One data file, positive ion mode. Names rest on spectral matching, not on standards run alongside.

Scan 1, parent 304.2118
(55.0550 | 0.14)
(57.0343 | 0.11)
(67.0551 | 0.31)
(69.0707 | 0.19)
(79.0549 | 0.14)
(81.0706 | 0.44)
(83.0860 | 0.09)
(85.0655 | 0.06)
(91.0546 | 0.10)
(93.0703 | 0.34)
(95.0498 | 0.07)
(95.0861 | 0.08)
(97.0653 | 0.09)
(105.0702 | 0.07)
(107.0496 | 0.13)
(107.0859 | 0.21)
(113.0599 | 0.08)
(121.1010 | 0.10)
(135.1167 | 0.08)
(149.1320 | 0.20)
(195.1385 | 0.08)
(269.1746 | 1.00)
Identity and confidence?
Ion C15H30NO5+, likely [M+NH4]+ of C15H26O5; structure open. Confidence 0.98. Energy setting: 27.5.
Peak formulas, by exact mass: 55.0550: C4H7+; 57.0343: C3H5O+; 67.0551: C5H7+; 69.0707: C5H9+; 79.0549: C6H7+; 81.0706: C6H9+; 83.0860: C6H11+; 85.0655: C5H9O+; 91.0546: C7H7+; 93.0703: C7H9+; 95.0498: C6H7O+; 95.0861: C7H11+; 97.0653: C6H9O+; 105.0702: C8H9+; 107.0496: C7H7O+; 107.0859: C8H11+; 113.0599: C6H9O2+; 121.1010: C9H13+; 135.1167: C10H15+; 149.1320: C11H17+; 195.1385: C12H19O2+; 269.1746: C15H25O4+

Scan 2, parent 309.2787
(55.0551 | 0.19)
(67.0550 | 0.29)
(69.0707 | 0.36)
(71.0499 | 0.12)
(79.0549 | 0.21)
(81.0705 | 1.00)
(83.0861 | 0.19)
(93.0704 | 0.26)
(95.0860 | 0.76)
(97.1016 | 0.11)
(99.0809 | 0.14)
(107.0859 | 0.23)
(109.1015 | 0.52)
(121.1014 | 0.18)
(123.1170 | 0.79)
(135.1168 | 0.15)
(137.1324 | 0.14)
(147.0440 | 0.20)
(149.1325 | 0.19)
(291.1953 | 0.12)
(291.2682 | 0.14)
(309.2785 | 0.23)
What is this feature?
Ion formula C20H37O2+; adduct and structure open. Confidence 1.00. Energy setting: 27.5.
Peak formulas, by exact mass: 55.0551: C4H7+; 67.0550: C5H7+; 69.0707: C5H9+; 71.0499: C4H7O+; 79.0549: C6H7+; 81.0705: C6H9+; 83.0861: C6H11+; 93.0704: C7H9+; 95.0860: C7H11+; 97.1016: C7H13+; 99.0809: C6H11O+; 107.0859: C8H11+; 109.1015: C8H13+; 121.1014: C9H13+; 123.1170: C9H15+; 135.1168: C10H15+; 137.1324: C10H17+; 149.1325: C11H17+; 291.2682: C20H35O+; 309.2785: C20H37O2+ (precursor)

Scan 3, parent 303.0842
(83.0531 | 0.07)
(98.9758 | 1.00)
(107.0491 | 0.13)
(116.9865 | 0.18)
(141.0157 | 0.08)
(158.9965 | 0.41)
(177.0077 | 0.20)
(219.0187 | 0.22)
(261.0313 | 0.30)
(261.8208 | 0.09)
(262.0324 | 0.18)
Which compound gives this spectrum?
No confident match or formula. Energy setting: 27.5.

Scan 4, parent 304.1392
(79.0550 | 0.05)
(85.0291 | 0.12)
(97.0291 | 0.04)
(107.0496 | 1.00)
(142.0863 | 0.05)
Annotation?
Ion C13H22NO7+, likely [M+NH4]+ of C13H18O7; structure open. Confidence 0.96. Energy setting: 27.5.
Peak formulas, by exact mass: 79.0550: C6H7+; 85.0291: C4H5O2+; 97.0291: C5H5O2+; 107.0496: C7H7O+
Chance of each structure for C13H18O7 [M+NH4]+: Salicin, OCc1ccccc1OC1OC(CO)C(O)C(O)C1O (25%); 2-hydroxybenzyl beta-d-glucopyranoside, OCC1OC(OCc2ccccc2O)C(O)C(O)C1O (3%); OCc1ccccc1OC1C(CO)OC(O)C(O)C1O (3%); not listed (69%)

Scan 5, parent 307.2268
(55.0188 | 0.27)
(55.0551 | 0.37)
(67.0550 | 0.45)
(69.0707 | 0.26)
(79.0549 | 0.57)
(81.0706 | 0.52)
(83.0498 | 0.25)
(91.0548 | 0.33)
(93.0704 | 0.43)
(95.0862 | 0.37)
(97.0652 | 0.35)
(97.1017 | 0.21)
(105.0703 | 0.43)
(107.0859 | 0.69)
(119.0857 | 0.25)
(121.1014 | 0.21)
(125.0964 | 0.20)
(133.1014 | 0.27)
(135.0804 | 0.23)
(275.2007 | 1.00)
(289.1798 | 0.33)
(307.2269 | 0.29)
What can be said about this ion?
Ion formula C19H31O3+; adduct and structure open. Confidence 1.00. Energy setting: 27.5.
Peak formulas, by exact mass: 55.0188: C3H3O+; 55.0551: C4H7+; 67.0550: C5H7+; 69.0707: C5H9+; 79.0549: C6H7+; 81.0706: C6H9+; 83.0498: C5H7O+; 91.0548: C7H7+; 93.0704: C7H9+; 95.0862: C7H11+; 97.0652: C6H9O+; 97.1017: C7H13+; 105.0703: C8H9+; 107.0859: C8H11+; 119.0857: C9H11+; 121.1014: C9H13+; 125.0964: C8H13O+; 133.1014: C10H13+; 135.0804: C9H11O+; 275.2007: C18H27O2+; 307.2269: C19H31O3+ (precursor)

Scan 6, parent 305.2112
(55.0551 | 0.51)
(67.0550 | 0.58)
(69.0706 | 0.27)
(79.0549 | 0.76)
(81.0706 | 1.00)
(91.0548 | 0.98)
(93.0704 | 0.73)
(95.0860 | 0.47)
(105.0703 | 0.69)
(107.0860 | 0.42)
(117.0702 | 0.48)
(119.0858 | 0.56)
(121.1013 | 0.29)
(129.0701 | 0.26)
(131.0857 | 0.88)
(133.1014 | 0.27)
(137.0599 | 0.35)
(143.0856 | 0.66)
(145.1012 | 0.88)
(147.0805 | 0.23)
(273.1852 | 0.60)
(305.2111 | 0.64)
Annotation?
Ion formula C19H29O3+; adduct and structure open. Confidence 1.00. Energy setting: 27.5.
Peak formulas, by exact mass: 55.0551: C4H7+; 67.0550: C5H7+; 69.0706: C5H9+; 79.0549: C6H7+; 81.0706: C6H9+; 91.0548: C7H7+; 93.0704: C7H9+; 95.0860: C7H11+; 105.0703: C8H9+; 107.0860: C8H11+; 117.0702: C9H9+; 119.0858: C9H11+; 121.1013: C9H13+; 129.0701: C10H9+; 131.0857: C10H11+; 133.1014: C10H13+; 137.0599: C8H9O2+; 143.0856: C11H11+; 145.1012: C11H13+; 147.0805: C10H11O+; 273.1852: C18H25O2+; 305.2111: C19H29O3+ (precursor)

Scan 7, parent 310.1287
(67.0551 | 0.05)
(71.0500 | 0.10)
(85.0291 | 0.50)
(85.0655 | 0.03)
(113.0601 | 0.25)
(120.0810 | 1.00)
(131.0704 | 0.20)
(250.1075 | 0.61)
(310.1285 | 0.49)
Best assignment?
Ion formula C15H20NO6+; adduct and structure open. Likely class: Carboxylic acids and derivatives. Confidence 0.98. Energy setting: 27.5.
Peak formulas, by exact mass: 67.0551: C5H7+; 71.0500: C4H7O+; 85.0291: C4H5O2+; 113.0601: C6H9O2+; 120.0810: C8H10N+; 131.0704: C6H11O3+; 250.1075: C13H16NO4+; 310.1285: C15H20NO6+ (precursor)

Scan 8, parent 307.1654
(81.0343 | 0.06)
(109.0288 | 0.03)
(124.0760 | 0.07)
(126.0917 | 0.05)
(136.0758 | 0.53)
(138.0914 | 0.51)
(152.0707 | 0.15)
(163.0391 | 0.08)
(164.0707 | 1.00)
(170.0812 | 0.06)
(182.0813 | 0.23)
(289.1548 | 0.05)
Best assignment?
Ion formula C16H23N2O4+; adduct and structure open. Confidence 0.99. Energy setting: 27.5.
Peak formulas, by exact mass: 81.0343: C5H5O+; 124.0760: C7H10NO+; 126.0917: C7H12NO+; 136.0758: C8H10NO+; 138.0914: C8H12NO+; 152.0707: C8H10NO2+; 163.0391: C9H7O3+; 164.0707: C9H10NO2+; 170.0812: C8H12NO3+; 182.0813: C9H12NO3+; 289.1548: C16H21N2O3+

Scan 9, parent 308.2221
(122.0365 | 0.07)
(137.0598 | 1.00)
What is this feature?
Dihydrocapsaicin, C18H29NO3, [M+H]+, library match (level 2). SMILES COc1cc(CNC(=O)CCCCCCC(C)C)ccc1O Could also be n-vanillyldecanamide (CCCCCCCCCC(=O)NCc1ccc(O)c(OC)c1). Energy setting: 27.5.
Peak formulas, by exact mass: 137.0598: C8H9O2+

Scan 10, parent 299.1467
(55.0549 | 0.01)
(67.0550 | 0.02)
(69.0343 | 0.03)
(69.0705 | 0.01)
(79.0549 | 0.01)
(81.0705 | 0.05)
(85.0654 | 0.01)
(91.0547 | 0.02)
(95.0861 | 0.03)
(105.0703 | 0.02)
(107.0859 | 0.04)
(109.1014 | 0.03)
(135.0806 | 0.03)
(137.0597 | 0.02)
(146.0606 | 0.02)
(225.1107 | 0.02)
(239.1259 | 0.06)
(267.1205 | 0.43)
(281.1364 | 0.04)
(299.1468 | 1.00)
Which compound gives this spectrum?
Ion C13H24NaO6+, likely [M+Na]+ of C13H24O6; structure open. Confidence 0.99. Energy setting: 27.5.
Peak formulas, by exact mass: 67.0550: C5H7+; 69.0343: C4H5O+; 81.0705: C6H9+; 91.0547: C7H7+; 95.0861: C7H11+; 105.0703: C8H9+; 107.0859: C8H11+; 109.1014: C8H13+; 135.0806: C9H11O+; 137.0597: C8H9O2+; 239.1259: C11H20NaO4+; 267.1205: C12H20NaO5+; 281.1364: C13H22NaO5+; 299.1468: C13H24NaO6+ (precursor)

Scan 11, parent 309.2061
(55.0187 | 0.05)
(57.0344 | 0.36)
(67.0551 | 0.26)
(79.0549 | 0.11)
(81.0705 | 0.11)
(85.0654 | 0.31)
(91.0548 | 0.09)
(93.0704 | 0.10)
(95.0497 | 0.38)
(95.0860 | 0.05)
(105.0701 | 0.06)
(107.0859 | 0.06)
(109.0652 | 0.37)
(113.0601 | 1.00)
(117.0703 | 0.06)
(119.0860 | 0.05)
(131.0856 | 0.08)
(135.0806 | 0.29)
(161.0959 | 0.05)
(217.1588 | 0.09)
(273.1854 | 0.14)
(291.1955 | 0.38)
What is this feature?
Ion formula C18H29O4+; adduct and structure open. Confidence 0.97. Energy setting: 27.5.
Peak formulas, by exact mass: 55.0187: C3H3O+; 57.0344: C3H5O+; 67.0551: C5H7+; 79.0549: C6H7+; 81.0705: C6H9+; 85.0654: C5H9O+; 91.0548: C7H7+; 93.0704: C7H9+; 95.0497: C6H7O+; 95.0860: C7H11+; 105.0701: C8H9+; 107.0859: C8H11+; 109.0652: C7H9O+; 113.0601: C6H9O2+; 117.0703: C9H9+; 119.0860: C9H11+; 131.0856: C10H11+; 135.0806: C9H11O+; 161.0959: C11H13O+; 217.1588: C15H21O+; 273.1854: C18H25O2+; 291.1955: C18H27O3+

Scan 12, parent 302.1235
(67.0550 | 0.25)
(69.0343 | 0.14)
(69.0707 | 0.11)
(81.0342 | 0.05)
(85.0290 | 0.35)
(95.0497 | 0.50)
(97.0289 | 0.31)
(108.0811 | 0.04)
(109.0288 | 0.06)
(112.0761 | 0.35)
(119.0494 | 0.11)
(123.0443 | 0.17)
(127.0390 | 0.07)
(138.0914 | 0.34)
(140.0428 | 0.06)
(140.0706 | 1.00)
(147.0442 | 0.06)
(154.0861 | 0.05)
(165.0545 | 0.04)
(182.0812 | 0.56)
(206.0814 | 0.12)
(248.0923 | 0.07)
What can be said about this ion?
Ion formula C13H20NO7+; adduct and structure open. Confidence 1.00. Energy setting: 27.5.
Peak formulas, by exact mass: 67.0550: C5H7+; 69.0343: C4H5O+; 69.0707: C5H9+; 81.0342: C5H5O+; 85.0290: C4H5O2+; 95.0497: C6H7O+; 97.0289: C5H5O2+; 108.0811: C7H10N+; 109.0288: C6H5O2+; 112.0761: C6H10NO+; 119.0494: C8H7O+; 123.0443: C7H7O2+; 127.0390: C6H7O3+; 138.0914: C8H12NO+; 140.0706: C7H10NO2+; 147.0442: C9H7O2+; 154.0861: C8H12NO2+; 165.0545: C9H9O3+; 182.0812: C9H12NO3+; 206.0814: C11H12NO3+; 248.0923: C13H14NO4+

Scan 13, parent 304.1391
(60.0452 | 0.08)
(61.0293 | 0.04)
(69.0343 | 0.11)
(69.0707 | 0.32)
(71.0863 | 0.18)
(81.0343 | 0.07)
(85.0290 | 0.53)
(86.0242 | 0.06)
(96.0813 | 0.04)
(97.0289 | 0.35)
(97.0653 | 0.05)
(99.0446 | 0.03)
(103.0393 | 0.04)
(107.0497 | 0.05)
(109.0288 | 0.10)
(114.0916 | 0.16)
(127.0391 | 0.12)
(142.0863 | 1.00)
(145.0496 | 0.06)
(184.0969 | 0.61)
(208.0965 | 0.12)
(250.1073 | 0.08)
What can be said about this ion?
Ion formula C13H22NO7+; adduct and structure open. Confidence 0.98. Energy setting: 27.5.
Peak formulas, by exact mass: 60.0452: C2H6NO+; 69.0343: C4H5O+; 69.0707: C5H9+; 71.0863: C5H11+; 81.0343: C5H5O+; 85.0290: C4H5O2+; 86.0242: C3H4NO2+; 97.0289: C5H5O2+; 97.0653: C6H9O+; 103.0393: C4H7O3+; 107.0497: C7H7O+; 109.0288: C6H5O2+; 114.0916: C6H12NO+; 127.0391: C6H7O3+; 142.0863: C7H12NO2+; 145.0496: C6H9O4+; 184.0969: C9H14NO3+; 208.0965: C11H14NO3+; 250.1073: C13H16NO4+

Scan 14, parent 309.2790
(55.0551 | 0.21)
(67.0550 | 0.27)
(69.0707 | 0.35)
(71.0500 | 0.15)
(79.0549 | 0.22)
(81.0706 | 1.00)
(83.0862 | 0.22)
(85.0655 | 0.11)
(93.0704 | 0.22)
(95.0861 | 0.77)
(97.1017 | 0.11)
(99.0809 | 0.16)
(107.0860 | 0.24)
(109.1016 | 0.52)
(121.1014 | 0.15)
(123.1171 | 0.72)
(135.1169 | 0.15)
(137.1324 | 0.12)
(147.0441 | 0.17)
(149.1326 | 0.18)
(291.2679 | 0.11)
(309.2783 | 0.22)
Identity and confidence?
Ion formula C20H37O2+; adduct and structure open. Confidence 1.00. Energy setting: 27.5.
Peak formulas, by exact mass: 55.0551: C4H7+; 67.0550: C5H7+; 69.0707: C5H9+; 71.0500: C4H7O+; 79.0549: C6H7+; 81.0706: C6H9+; 83.0862: C6H11+; 85.0655: C5H9O+; 93.0704: C7H9+; 95.0861: C7H11+; 97.1017: C7H13+; 99.0809: C6H11O+; 107.0860: C8H11+; 109.1016: C8H13+; 121.1014: C9H13+; 123.1171: C9H15+; 135.1169: C10H15+; 137.1324: C10H17+; 149.1326: C11H17+; 291.2679: C20H35O+; 309.2783: C20H37O2+ (precursor)

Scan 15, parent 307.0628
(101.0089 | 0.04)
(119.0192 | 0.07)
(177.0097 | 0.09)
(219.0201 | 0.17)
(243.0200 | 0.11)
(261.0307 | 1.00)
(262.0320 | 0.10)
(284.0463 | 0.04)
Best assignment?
Unassigned. Energy setting: 27.5.

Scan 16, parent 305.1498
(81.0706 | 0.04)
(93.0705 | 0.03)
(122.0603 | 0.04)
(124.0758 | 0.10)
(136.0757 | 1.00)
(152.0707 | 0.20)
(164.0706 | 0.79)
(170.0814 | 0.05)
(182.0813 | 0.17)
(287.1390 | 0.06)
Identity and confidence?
Ion formula C16H21N2O4+; adduct and structure open. Likely class: Pyridines and derivatives. Confidence 1.00. Energy setting: 27.5.
Peak formulas, by exact mass: 81.0706: C6H9+; 124.0758: C7H10NO+; 136.0757: C8H10NO+; 152.0707: C8H10NO2+; 164.0706: C9H10NO2+; 170.0814: C8H12NO3+; 182.0813: C9H12NO3+; 287.1390: C16H19N2O3+

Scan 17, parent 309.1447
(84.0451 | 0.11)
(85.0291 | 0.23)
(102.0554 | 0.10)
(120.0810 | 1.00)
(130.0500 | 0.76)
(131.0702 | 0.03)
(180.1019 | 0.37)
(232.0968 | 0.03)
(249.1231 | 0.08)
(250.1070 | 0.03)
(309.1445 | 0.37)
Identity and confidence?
Ion C15H21N2O5+, likely [M+H]+ of C15H20N2O5; structure open. Confidence 0.93. Energy setting: 27.5.
Peak formulas, by exact mass: 84.0451: C4H6NO+; 85.0291: C4H5O2+; 102.0554: C4H8NO2+; 120.0810: C8H10N+; 130.0500: C5H8NO3+; 180.1019: C10H14NO2+; 249.1231: C13H17N2O3+; 309.1445: C15H21N2O5+ (precursor)
Chance of each structure for C15H20N2O5 [M+H]+: COC(=O)C(Cc1ccccc1)NC(=O)CCC(N)C(=O)O (in silico) (23%); not listed (77%)

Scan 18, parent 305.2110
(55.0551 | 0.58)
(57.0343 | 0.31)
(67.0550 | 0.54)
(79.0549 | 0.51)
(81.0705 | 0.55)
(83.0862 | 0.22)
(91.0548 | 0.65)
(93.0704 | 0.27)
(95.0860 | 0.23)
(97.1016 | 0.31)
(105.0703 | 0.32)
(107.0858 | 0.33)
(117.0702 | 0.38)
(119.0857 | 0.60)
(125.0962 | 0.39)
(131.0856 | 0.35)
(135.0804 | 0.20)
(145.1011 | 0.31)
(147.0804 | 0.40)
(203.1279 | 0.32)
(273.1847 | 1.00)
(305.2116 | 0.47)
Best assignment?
Ion formula C19H29O3+; adduct and structure open. Confidence 1.00. Energy setting: 27.5.
Peak formulas, by exact mass: 55.0551: C4H7+; 57.0343: C3H5O+; 67.0550: C5H7+; 79.0549: C6H7+; 81.0705: C6H9+; 83.0862: C6H11+; 91.0548: C7H7+; 93.0704: C7H9+; 95.0860: C7H11+; 97.1016: C7H13+; 105.0703: C8H9+; 107.0858: C8H11+; 117.0702: C9H9+; 119.0857: C9H11+; 125.0962: C8H13O+; 131.0856: C10H11+; 135.0804: C9H11O+; 145.1011: C11H13+; 147.0804: C10H11O+; 273.1847: C18H25O2+; 305.2116: C19H29O3+ (precursor)

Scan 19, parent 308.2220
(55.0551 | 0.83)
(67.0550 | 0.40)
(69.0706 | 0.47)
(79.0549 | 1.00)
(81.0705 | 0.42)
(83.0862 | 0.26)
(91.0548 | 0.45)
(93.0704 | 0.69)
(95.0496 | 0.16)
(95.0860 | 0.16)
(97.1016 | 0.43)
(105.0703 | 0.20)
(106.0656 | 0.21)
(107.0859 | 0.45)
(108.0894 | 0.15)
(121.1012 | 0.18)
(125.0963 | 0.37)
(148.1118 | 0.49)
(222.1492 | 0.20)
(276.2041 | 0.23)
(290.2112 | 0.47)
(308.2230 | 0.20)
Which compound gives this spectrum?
Ion formula C18H30NO3+; adduct and structure open. Confidence 1.00. Energy setting: 27.5.
Peak formulas, by exact mass: 55.0551: C4H7+; 67.0550: C5H7+; 69.0706: C5H9+; 79.0549: C6H7+; 81.0705: C6H9+; 83.0862: C6H11+; 91.0548: C7H7+; 93.0704: C7H9+; 95.0496: C6H7O+; 95.0860: C7H11+; 97.1016: C7H13+; 105.0703: C8H9+; 106.0656: C7H8N+; 107.0859: C8H11+; 121.1012: C9H13+; 125.0963: C8H13O+; 148.1118: C10H14N+; 222.1492: C13H20NO2+; 290.2112: C18H28NO2+; 308.2230: C18H30NO3+ (precursor)

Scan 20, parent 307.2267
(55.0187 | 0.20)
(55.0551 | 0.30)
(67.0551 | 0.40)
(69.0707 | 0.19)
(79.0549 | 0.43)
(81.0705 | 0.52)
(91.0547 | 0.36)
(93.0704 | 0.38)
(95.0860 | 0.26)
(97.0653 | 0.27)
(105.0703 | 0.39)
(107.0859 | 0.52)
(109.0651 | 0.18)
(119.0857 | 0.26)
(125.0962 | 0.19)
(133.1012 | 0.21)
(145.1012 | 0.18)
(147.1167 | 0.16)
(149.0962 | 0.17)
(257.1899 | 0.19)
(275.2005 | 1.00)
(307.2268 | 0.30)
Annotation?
Ion formula C19H31O3+; adduct and structure open. Confidence 1.00. Energy setting: 27.5.
Peak formulas, by exact mass: 55.0187: C3H3O+; 55.0551: C4H7+; 67.0551: C5H7+; 69.0707: C5H9+; 79.0549: C6H7+; 81.0705: C6H9+; 91.0547: C7H7+; 93.0704: C7H9+; 95.0860: C7H11+; 97.0653: C6H9O+; 105.0703: C8H9+; 107.0859: C8H11+; 109.0651: C7H9O+; 119.0857: C9H11+; 125.0962: C8H13O+; 133.1012: C10H13+; 145.1012: C11H13+; 147.1167: C11H15+; 149.0962: C10H13O+; 257.1899: C18H25O+; 275.2005: C18H27O2+; 307.2268: C19H31O3+ (precursor)
Chance of each structure for C19H30O3 [M+H]+: CCC=CCC1C(=O)C=CC1CCCCCCCC(=O)OC (10%); not listed (90%)

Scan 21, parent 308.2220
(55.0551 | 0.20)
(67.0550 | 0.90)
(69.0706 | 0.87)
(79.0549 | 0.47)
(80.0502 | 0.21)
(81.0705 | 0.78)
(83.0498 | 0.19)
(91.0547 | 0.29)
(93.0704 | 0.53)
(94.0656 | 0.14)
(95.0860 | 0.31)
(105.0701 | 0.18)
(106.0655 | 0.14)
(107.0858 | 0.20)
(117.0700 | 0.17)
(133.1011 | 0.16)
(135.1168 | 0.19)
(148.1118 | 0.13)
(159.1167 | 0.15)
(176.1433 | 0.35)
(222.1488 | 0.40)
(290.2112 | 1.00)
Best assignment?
Ion formula C18H30NO3+; adduct and structure open. Confidence 1.00. Energy setting: 27.5.
Peak formulas, by exact mass: 55.0551: C4H7+; 67.0550: C5H7+; 69.0706: C5H9+; 79.0549: C6H7+; 80.0502: C5H6N+; 81.0705: C6H9+; 83.0498: C5H7O+; 91.0547: C7H7+; 93.0704: C7H9+; 94.0656: C6H8N+; 95.0860: C7H11+; 105.0701: C8H9+; 106.0655: C7H8N+; 107.0858: C8H11+; 117.0700: C9H9+; 133.1011: C10H13+; 135.1168: C10H15+; 148.1118: C10H14N+; 159.1167: C12H15+; 176.1433: C12H18N+; 222.1488: C13H20NO2+; 290.2112: C18H28NO2+

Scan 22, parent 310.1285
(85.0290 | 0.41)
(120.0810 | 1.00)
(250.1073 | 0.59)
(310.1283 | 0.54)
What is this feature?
Ion formula C15H20NO6+; adduct and structure open. Confidence 0.98. Energy setting: 27.5.
Peak formulas, by exact mass: 85.0290: C4H5O2+; 120.0810: C8H10N+; 250.1073: C13H16NO4+; 310.1283: C15H20NO6+ (precursor)

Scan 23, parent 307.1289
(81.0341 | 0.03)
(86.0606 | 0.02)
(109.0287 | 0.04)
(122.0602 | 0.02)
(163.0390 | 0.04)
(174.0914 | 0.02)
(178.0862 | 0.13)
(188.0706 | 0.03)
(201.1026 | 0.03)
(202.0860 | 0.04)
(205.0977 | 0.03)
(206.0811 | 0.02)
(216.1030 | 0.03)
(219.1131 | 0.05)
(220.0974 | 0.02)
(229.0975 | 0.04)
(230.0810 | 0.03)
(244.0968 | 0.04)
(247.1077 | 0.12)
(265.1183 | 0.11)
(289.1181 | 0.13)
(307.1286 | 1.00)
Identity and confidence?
Ion formula C15H19N2O5+; adduct and structure open. Confidence 0.98. Energy setting: 27.5.
Peak formulas, by exact mass: 81.0341: C5H5O+; 86.0606: C4H8NO+; 109.0287: C6H5O2+; 122.0602: C7H8NO+; 163.0390: C9H7O3+; 174.0914: C11H12NO+; 178.0862: C10H12NO2+; 188.0706: C11H10NO2+; 201.1026: C12H13N2O+; 202.0860: C12H12NO2+; 205.0977: C11H13N2O2+; 206.0811: C11H12NO3+; 216.1030: C13H14NO2+; 219.1131: C12H15N2O2+; 220.0974: C12H14NO3+; 229.0975: C13H13N2O2+; 230.0810: C13H12NO3+; 244.0968: C14H14NO3+; 247.1077: C13H15N2O3+; 265.1183: C13H17N2O4+; 289.1181: C15H17N2O4+; 307.1286: C15H19N2O5+ (precursor)

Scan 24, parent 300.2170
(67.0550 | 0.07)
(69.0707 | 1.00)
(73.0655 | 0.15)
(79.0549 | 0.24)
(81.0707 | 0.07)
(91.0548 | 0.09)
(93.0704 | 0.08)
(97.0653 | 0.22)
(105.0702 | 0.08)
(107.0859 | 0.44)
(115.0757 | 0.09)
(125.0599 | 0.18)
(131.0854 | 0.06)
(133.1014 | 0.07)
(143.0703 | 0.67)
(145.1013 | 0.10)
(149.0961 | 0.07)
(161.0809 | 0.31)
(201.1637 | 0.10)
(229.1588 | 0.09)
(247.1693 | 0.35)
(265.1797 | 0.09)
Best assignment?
Ion C16H30NO4+, likely [M+NH4]+ of C16H26O4; structure open. Confidence 0.98. Energy setting: 27.5.
Peak formulas, by exact mass: 67.0550: C5H7+; 69.0707: C5H9+; 73.0655: C4H9O+; 79.0549: C6H7+; 81.0707: C6H9+; 91.0548: C7H7+; 93.0704: C7H9+; 97.0653: C6H9O+; 105.0702: C8H9+; 107.0859: C8H11+; 115.0757: C6H11O2+; 125.0599: C7H9O2+; 131.0854: C10H11+; 133.1014: C10H13+; 143.0703: C7H11O3+; 145.1013: C11H13+; 149.0961: C10H13O+; 161.0809: C7H13O4+; 201.1637: C15H21+; 229.1588: C16H21O+; 247.1693: C16H23O2+; 265.1797: C16H25O3+

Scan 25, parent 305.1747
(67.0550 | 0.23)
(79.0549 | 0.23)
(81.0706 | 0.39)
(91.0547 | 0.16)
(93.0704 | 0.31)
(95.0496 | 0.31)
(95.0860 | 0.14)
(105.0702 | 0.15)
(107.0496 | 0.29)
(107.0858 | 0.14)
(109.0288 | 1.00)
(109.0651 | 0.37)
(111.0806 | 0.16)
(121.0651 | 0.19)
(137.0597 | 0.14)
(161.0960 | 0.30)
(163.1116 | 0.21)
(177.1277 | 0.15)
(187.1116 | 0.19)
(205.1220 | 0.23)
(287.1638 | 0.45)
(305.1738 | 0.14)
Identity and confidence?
Ion formula C18H25O4+; adduct and structure open. Confidence 0.99. Energy setting: 27.5.
Peak formulas, by exact mass: 67.0550: C5H7+; 79.0549: C6H7+; 81.0706: C6H9+; 91.0547: C7H7+; 93.0704: C7H9+; 95.0496: C6H7O+; 95.0860: C7H11+; 105.0702: C8H9+; 107.0496: C7H7O+; 107.0858: C8H11+; 109.0288: C6H5O2+; 109.0651: C7H9O+; 111.0806: C7H11O+; 121.0651: C8H9O+; 137.0597: C8H9O2+; 161.0960: C11H13O+; 163.1116: C11H15O+; 177.1277: C12H17O+; 187.1116: C13H15O+; 205.1220: C13H17O2+; 287.1638: C18H23O3+; 305.1738: C18H25O4+ (precursor)
